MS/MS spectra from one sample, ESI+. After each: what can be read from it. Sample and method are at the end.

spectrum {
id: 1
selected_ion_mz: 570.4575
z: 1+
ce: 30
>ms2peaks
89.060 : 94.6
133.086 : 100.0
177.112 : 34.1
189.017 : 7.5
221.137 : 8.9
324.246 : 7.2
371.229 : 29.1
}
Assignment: Ion C29H64NO9+, likely [M+NH4]+ of C29H60O9; structure open. Eluted at 23.1 min.
Peak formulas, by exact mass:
  89.060: C4H9O2+
  133.086: C6H13O3+
  177.112: C8H17O4+
  221.137: C10H21O5+
Ranked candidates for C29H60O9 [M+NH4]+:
  CCCCCCCCCCCC(C)OCCOCCOCCOCCOCCOCCOCCOCCO, p=26%
  CCCCCCCCCCCCCOCCOCCOCCOCCOCCOCCOCCOCCO, p=14%
  CCCCCCCCCCC(CC)OCCOCCOCCOCCOCCOCCOCCOCCO (in silico), p=4%
  CCCCCCC(CCCCCC)OCCOCCOCCOCCOCCOCCOCCOCCO (in silico), p=3%
  none of these, p=53%

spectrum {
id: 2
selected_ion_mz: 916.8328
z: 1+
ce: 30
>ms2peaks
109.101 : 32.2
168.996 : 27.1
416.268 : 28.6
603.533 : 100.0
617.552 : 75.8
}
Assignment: Lipid: TG 55:3 (C58H106O6, [M+NH4]+). Eluted at 23.1 min.
Peak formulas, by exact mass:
  109.101: C8H13+
  603.533: C39H71O4+

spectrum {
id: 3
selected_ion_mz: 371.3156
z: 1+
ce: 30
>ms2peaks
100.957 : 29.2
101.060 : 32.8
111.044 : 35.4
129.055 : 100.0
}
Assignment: Ion formula C22H43O4+; adduct and structure open. Eluted at 23.1 min.
Peak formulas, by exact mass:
  101.060: C5H9O2+
  111.044: C6H7O2+
  129.055: C6H9O3+

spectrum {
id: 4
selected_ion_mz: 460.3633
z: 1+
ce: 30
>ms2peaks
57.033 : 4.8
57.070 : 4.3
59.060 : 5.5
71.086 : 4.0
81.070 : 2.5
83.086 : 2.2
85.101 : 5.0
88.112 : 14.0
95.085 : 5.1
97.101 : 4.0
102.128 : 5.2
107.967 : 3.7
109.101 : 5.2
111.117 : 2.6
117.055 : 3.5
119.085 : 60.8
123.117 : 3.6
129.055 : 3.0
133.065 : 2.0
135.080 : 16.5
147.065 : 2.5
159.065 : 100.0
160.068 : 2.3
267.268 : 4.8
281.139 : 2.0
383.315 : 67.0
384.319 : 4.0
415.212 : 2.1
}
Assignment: Ion formula C25H50NO6+; adduct and structure open. Eluted at 23.1 min.
Peak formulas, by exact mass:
  57.033: C3H5O+
  57.070: C4H9+
  85.101: C6H13+
  95.085: C7H11+
  109.101: C8H13+
  119.085: C9H11+
  135.080: C9H11O+
  159.065: C7H11O4+
  267.268: C18H35O+
  383.315: C23H43O4+ loss of C2H7NO2

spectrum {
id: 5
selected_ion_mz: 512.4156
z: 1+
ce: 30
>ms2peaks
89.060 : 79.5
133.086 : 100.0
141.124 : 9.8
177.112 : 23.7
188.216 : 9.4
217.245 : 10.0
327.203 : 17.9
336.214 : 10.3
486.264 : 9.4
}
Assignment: Ion C26H58NO8+, likely [M+NH4]+ of C26H54O8; structure open. Eluted at 23.1 min.
Peak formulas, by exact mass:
  89.060: C4H9O2+
  133.086: C6H13O3+
  177.112: C8H17O4+
Ranked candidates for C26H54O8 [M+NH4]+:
  Dodecylheptaglycol, CCCCCCCCCCCCOCCOCCOCCOCCOCCOCCOCCO, p=30%
  CCCCCCCCCCC(C)OCCOCCOCCOCCOCCOCCOCCO (in silico), p=5%
  none of these, p=65%

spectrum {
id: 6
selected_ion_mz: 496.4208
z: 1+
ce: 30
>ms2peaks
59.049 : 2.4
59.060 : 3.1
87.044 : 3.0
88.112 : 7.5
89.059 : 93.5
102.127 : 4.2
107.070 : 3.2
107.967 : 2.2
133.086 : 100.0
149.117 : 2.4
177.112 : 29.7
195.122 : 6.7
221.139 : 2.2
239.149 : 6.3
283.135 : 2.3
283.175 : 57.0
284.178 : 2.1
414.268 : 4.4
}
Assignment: Ion C26H58NO7+, likely [M+NH4]+ of C26H54O7; structure open. Eluted at 23.1 min.
Peak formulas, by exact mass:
  195.122: C8H19O5+
  239.149: C10H23O6+
  283.175: C12H27O7+
Ranked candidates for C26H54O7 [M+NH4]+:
  3,6,9,12,15,18-Hexaoxadotriacontan-1-ol, CCCCCCCCCCCCCCOCCOCCOCCOCCOCCOCCO, p=30%
  CCCCCCCCCCCCC(C)OCCOCCOCCOCCOCCOCCO (in silico), p=7%
  none of these, p=63%

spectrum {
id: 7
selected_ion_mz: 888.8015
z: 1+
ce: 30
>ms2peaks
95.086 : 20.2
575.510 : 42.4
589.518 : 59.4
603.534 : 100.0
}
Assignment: Ion formula C56H106NO6+; adduct and structure open. Eluted at 23.1 min.
Peak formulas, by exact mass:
  95.086: C7H11+
  589.518: C38H69O4+
  603.534: C39H71O4+

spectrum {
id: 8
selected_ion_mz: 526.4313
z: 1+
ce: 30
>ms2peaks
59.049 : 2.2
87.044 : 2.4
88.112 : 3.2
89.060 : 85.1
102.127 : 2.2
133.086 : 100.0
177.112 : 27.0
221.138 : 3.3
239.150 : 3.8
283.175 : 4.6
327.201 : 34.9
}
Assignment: Ion C27H60NO8+, likely [M+NH4]+ of C27H56O8; structure open. Class: Organooxygen compounds. Eluted at 23.2 min.
Peak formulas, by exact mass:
  283.175: C12H27O7+
  327.201: C14H31O8+
Ranked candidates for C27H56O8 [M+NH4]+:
  CCCCCCCCCCCCCOCCOCCOCCOCCOCCOCCOCCO, p=19%
  CCCCCCCCCCCC(C)OCCOCCOCCOCCOCCOCCOCCO (in silico), p=10%
  none of these, p=71%

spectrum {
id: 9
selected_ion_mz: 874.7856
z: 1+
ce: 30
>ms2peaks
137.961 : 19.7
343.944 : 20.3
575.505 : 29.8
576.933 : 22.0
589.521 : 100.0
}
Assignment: Level 3: TG 52:3 | C55H100O6 | [M+NH4]+. Eluted at 23.2 min.

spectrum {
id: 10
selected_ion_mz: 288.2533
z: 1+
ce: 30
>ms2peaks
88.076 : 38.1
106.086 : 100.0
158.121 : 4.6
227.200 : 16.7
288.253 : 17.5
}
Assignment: Lauryl diethanolamide, CCCCCCCCCCCC(=O)N(CCO)CCO or a close isomer (C16H33NO3, [M+H]+). Eluted at 23.2 min.
Peak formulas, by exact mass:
  88.076: C4H10NO+
  106.086: C4H12NO2+
  227.200: C14H27O2+ loss of C2H7NO
  288.253: C16H34NO3+ (precursor)
Ranked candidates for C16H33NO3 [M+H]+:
  Lauryl diethanolamide, CCCCCCCCCCCC(=O)N(CCO)CCO, p=16%
  none of these, p=84%

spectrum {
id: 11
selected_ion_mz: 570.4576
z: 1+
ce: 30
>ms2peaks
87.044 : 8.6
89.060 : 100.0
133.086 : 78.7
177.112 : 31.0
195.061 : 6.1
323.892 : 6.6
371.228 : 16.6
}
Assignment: Ion C29H64NO9+, likely [M+NH4]+ of C29H60O9; structure open. Eluted at 23.2 min.
Peak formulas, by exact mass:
  87.044: C4H7O2+
  89.060: C4H9O2+
  133.086: C6H13O3+
  177.112: C8H17O4+
Ranked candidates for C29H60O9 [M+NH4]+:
  CCCCCCCCCCCC(C)OCCOCCOCCOCCOCCOCCOCCOCCO, p=26%
  CCCCCCCCCCCCCOCCOCCOCCOCCOCCOCCOCCOCCO, p=14%
  CCCCCCCCCCC(CC)OCCOCCOCCOCCOCCOCCOCCOCCO (in silico), p=4%
  CCCCCCC(CCCCCC)OCCOCCOCCOCCOCCOCCOCCOCCO (in silico), p=3%
  none of these, p=53%

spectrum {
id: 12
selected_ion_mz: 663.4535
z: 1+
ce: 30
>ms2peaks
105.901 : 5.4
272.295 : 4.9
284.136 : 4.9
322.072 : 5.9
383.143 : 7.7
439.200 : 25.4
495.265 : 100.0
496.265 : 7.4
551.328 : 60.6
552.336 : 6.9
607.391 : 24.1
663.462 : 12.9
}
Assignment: [M+H]+ of Tris(2,4-di-tert-butylphenyl)phosphate (C42H63O4P); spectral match. CC(C)(C)c1ccc(OP(=O)(Oc2ccc(C(C)(C)C)cc2C(C)(C)C)Oc2ccc(C(C)(C)C)cc2C(C)(C)C)c(C(C)(C)C)c1. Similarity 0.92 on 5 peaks. Eluted at 23.2 min.
Peak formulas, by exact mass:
  495.265: C30H40O4P+
  551.328: C34H48O4P+
  607.391: C38H56O4P+ loss of C4H8

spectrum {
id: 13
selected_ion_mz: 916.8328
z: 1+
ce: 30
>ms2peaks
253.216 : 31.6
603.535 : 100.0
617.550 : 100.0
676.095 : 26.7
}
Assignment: Ion C58H110NO6+, likely [M+NH4]+ of C58H106O6; structure open. Class: Glycerolipids. Eluted at 23.2 min.
Peak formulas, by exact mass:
  253.216: C16H29O2+
  603.535: C39H71O4+
  617.550: C40H73O4+

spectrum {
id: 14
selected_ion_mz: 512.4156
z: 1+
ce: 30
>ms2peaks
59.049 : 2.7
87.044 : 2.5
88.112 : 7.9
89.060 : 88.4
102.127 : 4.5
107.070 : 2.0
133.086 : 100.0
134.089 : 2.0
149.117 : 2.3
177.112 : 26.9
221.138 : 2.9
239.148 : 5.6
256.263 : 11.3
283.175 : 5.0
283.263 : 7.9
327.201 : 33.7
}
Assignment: Ion C26H58NO8+, likely [M+NH4]+ of C26H54O8; structure open. Eluted at 23.2 min.
Peak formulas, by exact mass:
  89.060: C4H9O2+
  133.086: C6H13O3+
  177.112: C8H17O4+
  239.148: C10H23O6+
  256.263: C16H34NO+
  283.175: C12H27O7+
  327.201: C14H31O8+
Ranked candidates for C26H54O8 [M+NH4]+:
  Dodecylheptaglycol, CCCCCCCCCCCCOCCOCCOCCOCCOCCOCCOCCO, p=30%
  CCCCCCCCCCC(C)OCCOCCOCCOCCOCCOCCOCCO (in silico), p=5%
  none of these, p=65%

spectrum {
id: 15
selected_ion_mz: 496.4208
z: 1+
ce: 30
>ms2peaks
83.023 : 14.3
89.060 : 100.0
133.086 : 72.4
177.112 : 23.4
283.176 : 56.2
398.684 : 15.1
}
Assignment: Ion C26H58NO7+, likely [M+NH4]+ of C26H54O7; structure open. Class: Organooxygen compounds. Eluted at 23.2 min.
Ranked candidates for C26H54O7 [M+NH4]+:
  3,6,9,12,15,18-Hexaoxadotriacontan-1-ol, CCCCCCCCCCCCCCOCCOCCOCCOCCOCCOCCO, p=30%
  CCCCCCCCCCCCC(C)OCCOCCOCCOCCOCCOCCO (in silico), p=7%
  none of these, p=63%

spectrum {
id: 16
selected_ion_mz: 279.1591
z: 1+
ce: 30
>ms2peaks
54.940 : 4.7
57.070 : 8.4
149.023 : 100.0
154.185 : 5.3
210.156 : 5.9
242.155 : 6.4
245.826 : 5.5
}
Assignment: Ion C16H23O4+, likely [M+H]+ of C16H22O4; structure open. Class: Benzene and substituted derivatives. Eluted at 23.2 min.
Peak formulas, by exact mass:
  57.070: C4H9+
  149.023: C8H5O3+
Ranked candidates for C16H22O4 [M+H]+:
  Dibutyl phthalate, CCCCOC(=O)c1ccccc1C(=O)OCCCC, p=30%
  Diisobutyl phthalate, CC(C)COC(=O)c1ccccc1C(=O)OCC(C)C, p=14%
  none of these, p=56%

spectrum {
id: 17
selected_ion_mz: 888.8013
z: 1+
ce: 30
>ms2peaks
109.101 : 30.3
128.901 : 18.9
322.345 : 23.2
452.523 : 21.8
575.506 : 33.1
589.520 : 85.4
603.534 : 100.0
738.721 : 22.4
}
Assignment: Lipid: TG 53:3 (C56H102O6, [M+NH4]+). Eluted at 23.2 min.
Peak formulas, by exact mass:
  109.101: C8H13+
  603.534: C39H71O4+

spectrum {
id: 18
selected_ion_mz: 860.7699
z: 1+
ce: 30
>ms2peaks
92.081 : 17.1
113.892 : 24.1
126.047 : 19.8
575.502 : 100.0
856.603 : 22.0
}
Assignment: [M+NH4]+ of TG 51:3, C54H98O6 (rule-based lipid annotation). Eluted at 23.3 min.
Peak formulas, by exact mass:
  126.047: C10H6+•
  575.502: C37H67O4+

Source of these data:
Sample origin: Caenorhabditis elegans
Acquired on: Thermo Orbitrap ID-X Tribrid
Study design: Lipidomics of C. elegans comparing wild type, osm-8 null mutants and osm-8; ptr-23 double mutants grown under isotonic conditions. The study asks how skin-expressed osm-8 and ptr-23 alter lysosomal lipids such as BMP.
Run details: method: positive mode lipidomics, C18; genotype: wild type; time: day 1 adult; medium: NGM plates with OP50, 51 mM NaCl; material: whole worms (day 1 adults)
Title: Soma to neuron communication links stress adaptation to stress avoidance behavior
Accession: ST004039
